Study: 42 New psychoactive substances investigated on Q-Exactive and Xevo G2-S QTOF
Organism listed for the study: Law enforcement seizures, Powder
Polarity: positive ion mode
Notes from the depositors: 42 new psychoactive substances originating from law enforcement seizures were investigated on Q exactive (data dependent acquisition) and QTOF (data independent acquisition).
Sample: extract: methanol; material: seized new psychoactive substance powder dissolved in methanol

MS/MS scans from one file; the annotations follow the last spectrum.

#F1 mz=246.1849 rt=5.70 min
57.0711 4 C4H9+
70.0666 7 C4H8N+
90.9782 4
91.0550 50 C7H7+
105.0350 13 C7H5O+
115.0406 6
119.0512 4
140.1452 7 C9H18N+
175.1133 5 C12H15O+ loss of C4H9N
246.1854 100 precursor
#F2 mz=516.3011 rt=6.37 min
75.8865 5
89.0609 10 C4H9O2+
91.0759 6 C4H11O2+
92.1186 6
99.0451 8 C5H7O2+
103.0406 31 C4H7O3+
141.0912 100 C8H13O2+
162.1874 6
195.8328 6
232.0586 6
#F3 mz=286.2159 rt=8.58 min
70.0663 4 C4H8N+
72.0819 5 C4H10N+
131.0857 87 C10H11+
132.0902 4
140.1434 27 C9H18N+
145.0652 22 C10H9O+
215.1430 36 C15H19O+ loss of C4H9N
216.1495 7
286.2162 100 precursor
#F4 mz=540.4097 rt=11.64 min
89.0603 100 C4H9O2+
97.1025 4 C7H13+
133.0860 59 C6H13O3+
177.1148 14
197.1929 25
283.1785 5
327.2012 88 C14H31O8+
328.2084 6
#F5 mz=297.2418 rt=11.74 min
67.0555 12 C5H7+
71.0868 23 C5H11+
81.0706 40 C6H9+
95.0507 25 C6H7O+
95.0871 42 C7H11+
100.0769 24
109.1022 20 C8H13+
161.0205 52
279.2317 100 C18H31O2+ loss of H2O
280.2378 20
#F6 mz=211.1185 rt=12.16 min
72.0457 9 C3H6NO+
83.0618 30 C4H7N2+
88.0770 41 C4H10NO+
137.0838 48 C6H9N4+ loss of C3H6O2
161.0825 81 C8H9N4+ loss of CH6O2
171.0674 10
179.0929 100 C8H11N4O+ loss of CH4O
193.1081 76 C9H13N4O+ loss of H2O
197.1060 11
211.1220 42 precursor
#F7 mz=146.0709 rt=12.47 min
65.0268 8
66.0346 13 C4H4N+ loss of C4H4N2
67.0299 9 C3H3N2+ loss of C5H5N
105.0451 100 C6H5N2+ loss of C2H3N
106.0406 20 C5H4N3+ loss of C3H4
106.0536 8
107.0608 29 C6H7N2+ loss of C2HN
119.0605 6 C7H7N2+ loss of HCN
120.0559 7 C6H6N3+ loss of C2H2
146.0731 18 precursor

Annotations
F1 (246.1849): Ion formula C16H24NO+; adduct and structure open. Class: Organooxygen compounds. (p = 1.00)
F2 (516.3011): Ion C22H46NO12+, likely [M+NH4]+ of C22H42O12; structure open.
F3 (286.2159): Ion C19H28NO+, likely [M+H]+ of C19H27NO; structure open. (p = 0.94).
Candidates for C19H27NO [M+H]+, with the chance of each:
  5-BPDi, CCCCC(C(=O)c1ccc2c(c1)CCC2)N1CCCC1: 0.48
  other: 0.52
F4 (540.4097): Ion C27H58NO9+, likely [M+NH4]+ of C27H54O9; structure open.
F5 (297.2418): Ion formula C18H33O3+; adduct and structure open.
F6 (211.1185): Ion C9H15N4O2+, likely [M+H]+ of C9H14N4O2; structure open.
F7 (146.0709): Ion formula C8H8N3+; adduct and structure open. (p = 0.95)
